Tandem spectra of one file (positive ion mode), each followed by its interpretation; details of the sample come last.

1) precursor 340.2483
85.029(100) C4H5O2+
340.249(53) C19H34NO4+ (precursor)
281.174(17) C16H25O4+
95.085(15) C7H11+
60.081(10) C3H10N+
81.070(10) C6H9+
80.948(9)
308.232(8)
179.143(3)
90.977(3)
239.302(3)
137.133(2)
67.055(2)
144.102(2)
93.011(2)
276.955(2)
93.049(2)
94.914(2)
78.977(2)
Interpretation: [M+H]+ of CAR 12:2, C19H33NO4 (rule-based lipid annotation). Elutes at 4.9 min.

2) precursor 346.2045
165.164(100) C12H21+
189.164(81) C14H21+
95.086(53) C7H11+
81.070(51) C6H9+
109.101(51) C8H13+
207.174(42) C14H23O+
133.101(28) C10H13+
69.070(27) C5H9+
83.086(26) C6H11+
67.055(26) C5H7+
107.085(22) C8H11+
97.101(22) C7H13+
119.085(21) C9H11+
123.117(18) C9H15+
346.204(16) C17H32NO4S+ (precursor)
80.948(15)
122.027(14) C3H8NO2S+
88.039(14) C3H6NO2+
147.117(13) C11H15+
93.070(13) C7H9+
121.101(11) C9H13+
163.148(10) C12H19+
105.070(10) C8H9+
161.132(10) C12H17+
95.049(10) C6H7O+
166.167(10)
151.112(10) C10H15O+
91.054(10) C7H7+
Interpretation: The ion is C17H32NO4S+. (p = 0.97). Elutes at 5.0 min.

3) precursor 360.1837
130.050(100) C5H8NO3+
179.143(25) C12H19O+
84.045(24) C4H6NO+
118.032(23) C4H8NOS+
146.027(22) C5H8NO2S+
76.022(18) C2H6NS+
95.086(17) C7H11+
122.027(14) C3H8NO2S+
88.039(12) C3H6NO2+
161.133(10) C12H17+
81.070(10) C6H9+
164.038(9) C5H10NO3S+
314.179(8) C16H28NO3S+
109.065(7) C7H9O+
69.070(6) C5H9+
121.101(6) C9H13+
67.054(6) C5H7+
105.070(6) C8H9+
119.086(6) C9H11+
171.120(5) C10H19S+
83.086(5) C6H11+
254.158(5) C14H24NOS+
169.104(5) C10H17S+
107.086(4) C8H11+
195.120(4)
55.055(4)
111.080(4)
93.070(4)
Interpretation: Ion C17H30NO5S+, likely [M+H]+ of C17H29NO5S; structure open. Likely class: Carboxylic acids and derivatives. (p = 0.83). Elutes at 5.1 min.
Ranked candidates for C17H29NO5S [M+H]+: CCCCCCCC=CC(CC(=O)O)SCC(NC(C)=O)C(=O)O (in silico) 0.10 | CCCCCCCCC1OC(=O)CC1SCC(NC(C)=O)C(=O)O (in silico) 0.03 | none of these 0.87

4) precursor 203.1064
203.106(100) C13H15O2+ (precursor)
157.101(33) C12H13+
60.045(23)
142.078(16) C11H10+•
162.008(14)
185.096(13) C13H13O+
84.960(12)
139.982(8)
157.052(5)
119.086(5) C9H11+
147.081(4) C10H11O+
111.044(4) C6H7O2+
129.070(3) C10H9+
126.055(3)
Interpretation: The ion is C13H15O2+. (p = 0.99). Elutes at 5.2 min.
Ranked candidates for C13H14O2 [M+H]+: Incrustoporin, CCC1C=C(c2ccc(C)cc2)C(=O)O1 0.05 | CC1=C(C)C(c2ccc(C)cc2)OC1=O (in silico) 0.05 | none of these 0.90

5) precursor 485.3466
158.092(100) C6H12N3O2+
485.349(99) C28H45N4O3+ (precursor)
175.119(74) C6H15N4O2+
70.065(56) C4H8N+
60.056(44)
116.070(38) C5H10NO2+
112.087(11) C5H10N3+
468.323(9) C28H42N3O3+
130.097(9) C5H12N3O+
119.049(3)
114.103(3)
67.055(3)
72.081(3)
100.113(3)
153.951(2)
95.086(2)
147.886(2)
93.070(2)
151.078(2)
Interpretation: Ion C28H45N4O3+, likely [M+H]+ of C28H44N4O3; structure open. Likely class: Carboxylic acids and derivatives. (p = 0.98). Elutes at 5.6 min.

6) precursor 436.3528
436.354(100) C25H46N3O3+ (precursor)
110.071(52) C5H8N3+
390.347(37) C24H44N3O+
156.077(23) C6H10N3O2+
351.837(6)
53.990(4)
Interpretation: Ion C25H46N3O3+, likely [M+H]+ of C25H45N3O3; structure open. Likely class: Carboxylic acids and derivatives. (p = 0.81). Elutes at 5.8 min.
Ranked candidates for C25H45N3O3 [M+H]+: His-C19:0, CCCCCCCCCCCCCCCCCCC(=O)NC(Cc1ncc[nH]1)C(=O)O 0.30 | 3-(1H-imidazol-5-yl)-2-(nonadecanoylamino)propanoic acid, CCCCCCCCCCCCCCCCCCC(=O)NC(Cc1cnc[nH]1)C(=O)O (in silico) 0.03 | none of these 0.67

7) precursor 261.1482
119.049(100) C8H7O+
90.977(26)
125.096(15) C8H13O+
81.070(2)
237.908(2)
120.053(2)
84.960(1)
149.023(1)
57.070(1)
Interpretation: The ion is C16H21O3+. (p = 0.98). Elutes at 5.8 min.

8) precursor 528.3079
387.290(100) C25H39O3+
62.060(75) C2H8NO+
104.107(34) C5H14NO+
93.070(30) C7H9+
67.055(26) C5H7+
91.054(25) C7H7+
81.070(24) C6H9+
95.086(23) C7H11+
79.054(22) C6H7+
105.070(22) C8H9+
119.085(19) C9H11+
98.984(19) H4O4P+
131.086(17) C10H11+
356.295(15) C24H38NO+
388.294(13)
145.101(13) C11H13+
117.070(13) C9H9+
107.085(11) C8H11+
133.101(11) C10H13+
490.385(10)
121.101(10) C9H13+
469.270(10) C25H42O6P+
69.070(10) C5H9+
109.101(8) C8H13+
159.117(8) C12H15+
135.117(8) C10H15+
86.096(8) C5H12N+
173.021(7) C3H10O6P+
Interpretation: The ion is C27H47NO7P+. Likely class: Glycerophospholipids. (p = 1.00). Elutes at 6.2 min.

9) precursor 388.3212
388.322(100) C25H42NO2+ (precursor)
99.044(44) C5H7O2+
105.070(41) C8H9+
91.054(34) C7H7+
93.070(30) C7H9+
85.029(29) C4H5O2+
79.055(28) C6H7+
67.055(23) C5H7+
131.086(21) C10H11+
329.248(19) C22H33O2+
119.086(18) C9H11+
107.085(17) C8H11+
81.070(16) C6H9+
117.070(13) C9H9+
60.081(12) C3H10N+
121.101(12) C9H13+
145.101(12) C11H13+
147.117(7) C11H15+
95.086(7) C7H11+
133.101(6) C10H13+
86.032(6)
129.070(5) C10H9+
157.101(5) C12H13+
89.060(5)
159.117(5) C12H15+
119.050(5) C8H7O+
69.070(5) C5H9+
143.086(5) C11H11+
Interpretation: The ion is C25H42NO2+. (p = 0.99). Elutes at 6.4 min.

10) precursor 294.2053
221.117(100) C13H17O3+
161.096(42) C11H13O+
203.106(33)
90.977(23)
57.070(22) C4H9+
165.054(17) C9H9O3+
104.107(11) C5H14NO+
222.121(10)
179.106(8) C11H15O2+
175.112(7) C12H15O+
158.964(7)
159.056(3)
95.086(3)
150.050(2)
219.912(2)
167.066(2)
266.230(2)
69.070(2)
100.133(2)
55.055(2)
99.044(2)
148.976(2)
77.915(2)
Interpretation: The ion is C17H28NO3+. (p = 1.00). Elutes at 6.4 min.

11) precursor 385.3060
130.050(100) C5H8NO3+
129.066(36) C5H9N2O2+
147.077(35) C5H11N2O3+
84.044(25) C4H6NO+
119.049(12)
83.060(10) C4H7N2+
57.070(10)
256.264(9) C16H34NO+
313.119(8)
232.929(5)
101.071(5) C4H9N2O+
102.055(4) C4H8NO2+
250.938(4)
215.143(3)
95.085(3) C7H11+
71.086(3)
102.091(3)
81.070(3) C6H9+
239.237(3) C16H31O+
83.086(2)
193.954(2)
291.083(2)
83.884(2)
Interpretation: [M+H]+, C21H40N2O4, CCCCCCCCCCCCCCCC(=O)NC(CCC(N)=O)C(=O)O, Gln-C16:0 [level 2] Chain, branch and double-bond positions are not determined. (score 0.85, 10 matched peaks). Elutes at 6.7 min.

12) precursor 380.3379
89.060(100)
195.123(91) C8H19O5+
133.086(53)
264.268(37) C18H34N+
90.977(27)
107.070(9) C4H11O3+
265.271(7)
57.070(7) C4H9+
Interpretation: The ion is C20H46NO5+. Likely class: Organooxygen compounds. (p = 0.99). Elutes at 7.1 min.

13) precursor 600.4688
89.060(100) C4H9O2+
133.086(47) C6H13O3+
57.070(36) C4H9+
85.101(25) C6H13+
71.086(24) C5H11+
341.306(22)
177.113(10) C8H17O4+
104.107(10)
184.075(9) C12H10NO+
155.011(7)
73.065(6) C4H9O+
81.070(6) C6H9+
508.231(5)
447.345(5)
371.197(5)
161.118(5) C8H17O3+
95.086(5) C7H11+
67.055(4) C5H7+
53.966(3)
Interpretation: The ion is C30H66NO10+. Likely class: Organooxygen compounds. (p = 1.00). Elutes at 7.1 min.

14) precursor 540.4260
340.321(100) C21H42NO2+
283.263(55) C18H35O2+
123.117(40) C9H15+
540.426(40) C31H58NO6+ (precursor)
102.091(35) C5H12NO+
81.070(15) C6H9+
104.107(13) C5H14NO+
184.073(13) C9H12O4+•
341.325(12)
84.081(6) C5H10N+
284.267(5)
62.061(4) C2H8NO+
105.110(4)
95.086(3)
366.338(3)
185.077(3)
86.097(3)
200.951(3)
57.070(2)
64.978(2)
67.054(2)
124.120(2)
300.290(2)
499.177(2)
128.107(2)
Interpretation: Ion C31H58NO6+, likely [M+H]+ of C31H57NO6; structure open. Likely class: Fatty Acyls. (p = 0.94). Elutes at 7.2 min.
Ranked candidates for C31H57NO6 [M+H]+: CCCCCCCCCCCCCCCC(=O)OCCN1C(C)(C)CC(OC(=O)CCC(=O)O)CC1(C)C (in silico) 0.23 | none of these 0.77

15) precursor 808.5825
184.073(100)
146.982(86) C2H5NaO4P+
86.097(48) C5H12N+
625.517(13)
185.077(11)
95.086(8) C7H11+
81.070(8) C6H9+
125.000(6)
67.055(5) C5H7+
749.509(5) C41H75NaO8P+
57.070(4) C4H9+
71.086(4)
109.101(4)
603.536(3)
808.584(3) C44H84NNaO8P+ (precursor)
71.073(3)
69.070(3)
85.101(3)
626.521(2)
87.100(2)
83.086(2)
60.081(2)
97.101(2)
186.078(2)
93.070(2)
123.117(2)
121.101(1)
79.054(1)
Interpretation: Best ion formula, uncertain: C44H84NNaO8P+. (p = 0.52). Elutes at 7.8 min.

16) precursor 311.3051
268.300(100) C18H38N+
270.279(72) C17H36NO+
90.977(16)
158.154(14) C9H20NO+
71.086(12) C5H11+
57.070(12) C4H9+
269.303(11)
107.967(11)
184.889(9)
69.070(5) C5H9+
97.101(4)
271.284(4)
55.055(3)
83.086(3)
158.964(3)
201.073(2)
156.077(2)
95.086(2)
155.085(2)
250.807(2)
111.117(2)
Interpretation: The ion is C19H39N2O+. This ion alone may not settle the call. (p = 0.94). Elutes at 7.9 min.

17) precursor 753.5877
146.982(100) C2H5NaO4P+
86.097(84) C5H12N+
570.522(69) C36H69NNaO2+
694.517(45) C38H74NNaO6P+
184.073(37)
57.070(22) C4H9+
71.086(20) C5H11+
403.883(6)
254.051(6)
269.728(6)
165.881(5)
503.377(5)
127.968(5)
71.073(5)
Interpretation: [M+Na]+ of SM 36:1;O2, C41H83N2O6P. (p = 0.93). Elutes at 7.9 min.

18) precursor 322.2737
69.070(100) C5H9+
83.086(80) C6H11+
97.101(79) C7H13+
263.237(54) C18H31O+
95.086(46) C7H11+
81.070(43) C6H9+
109.101(42) C8H13+
245.227(36) C18H29+
55.055(34) C4H7+
121.102(33) C9H13+
111.117(32) C8H15+
147.117(28) C11H15+
133.101(27) C10H13+
57.070(27) C4H9+
161.132(26) C12H17+
67.055(23) C5H7+
175.149(20) C13H19+
107.086(20) C8H11+
93.070(18) C7H9+
119.086(17) C9H11+
125.133(17) C9H17+
71.086(17) C5H11+
97.065(17) C6H9O+
135.117(16) C10H15+
123.117(16) C9H15+
179.144(15) C12H19O+
151.112(15) C10H15O+
149.132(11) C11H17+
Interpretation: The ion is C20H36NO2+. (p = 0.97). Elutes at 7.9 min.

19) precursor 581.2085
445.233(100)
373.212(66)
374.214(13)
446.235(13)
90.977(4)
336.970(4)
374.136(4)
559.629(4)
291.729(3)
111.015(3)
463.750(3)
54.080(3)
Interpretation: Best formula C32H31F3N2O3S as [M+H]+; not identified further. Elutes at 8.0 min.

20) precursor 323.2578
323.258(100) C20H35O3+ (precursor)
305.248(16) C20H33O2+
95.085(11) C7H11+
107.086(9) C8H11+
81.070(8) C6H9+
69.070(8) C5H9+
109.101(5) C8H13+
121.101(4) C9H13+
135.117(4) C10H15+
97.101(4) C7H13+
119.086(3) C9H11+
93.070(3) C7H9+
149.133(3) C11H17+
167.144(3) C11H19O+
91.925(3)
57.070(3) C4H9+
139.112(3) C9H15O+
55.055(3) C4H7+
97.065(3) C6H9O+
145.873(3)
105.070(2) C8H9+
274.088(2)
151.112(2) C10H15O+
223.968(2)
60.949(2)
101.909(2)
Interpretation: Ion C20H35O3+, likely [M+H]+ of C20H34O3; structure open. Likely class: Hydroxy acids and derivatives. (p = 0.83). Elutes at 8.0 min.
Ranked candidates for C20H34O3 [M+H]+: CCCc1oc(CCCCCCCCCCC(=O)O)c(C)c1C 0.19 | CCCCCc1oc(CCCCCCCCC(=O)O)c(C)c1C 0.10 | none of these 0.71

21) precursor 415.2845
311.237(100) C22H31O+
293.226(75) C22H29+
415.284(55) C26H39O4+ (precursor)
131.086(50) C10H11+
81.070(48) C6H9+
145.101(40) C11H13+
95.085(38) C7H11+
159.117(34) C12H15+
133.101(34) C10H13+
93.070(31) C7H9+
67.055(30) C5H7+
173.133(30) C13H17+
119.086(30) C9H11+
107.086(29) C8H11+
143.086(28) C11H11+
161.133(27) C12H17+
121.101(27) C9H13+
269.226(27) C20H29+
105.070(26) C8H9+
109.101(26) C8H13+
147.117(25) C11H15+
117.070(24) C9H9+
169.102(24) C13H13+
175.148(24) C13H19+
227.180(23) C17H23+
90.977(23)
149.133(21) C11H17+
135.081(20) C9H11O+
Interpretation: Best ion formula, uncertain: C26H39O4+. (p = 0.69). Elutes at 8.0 min.

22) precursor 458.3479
202.108(100) C9H16NO4+
373.212(13)
184.097(11) C9H14NO3+
220.118(9) C9H18NO5+
142.087(7) C7H12NO2+
124.076(6) C7H10NO+
203.111(5)
116.034(5) C4H6NO3+
90.055(4) C3H8NO2+
98.024(3)
100.039(2)
73.029(2)
95.049(2)
Interpretation: Ion C25H48NO6+, likely [M+H]+ of C25H47NO6; structure open. (p = 0.97). Elutes at 8.0 min.
Ranked candidates for C25H47NO6 [M+H]+: CCCCCCCCCCCCCCCC(=O)OCC(C)(C)C(O)C(=O)NCCC(=O)O 0.46 | none of these 0.54
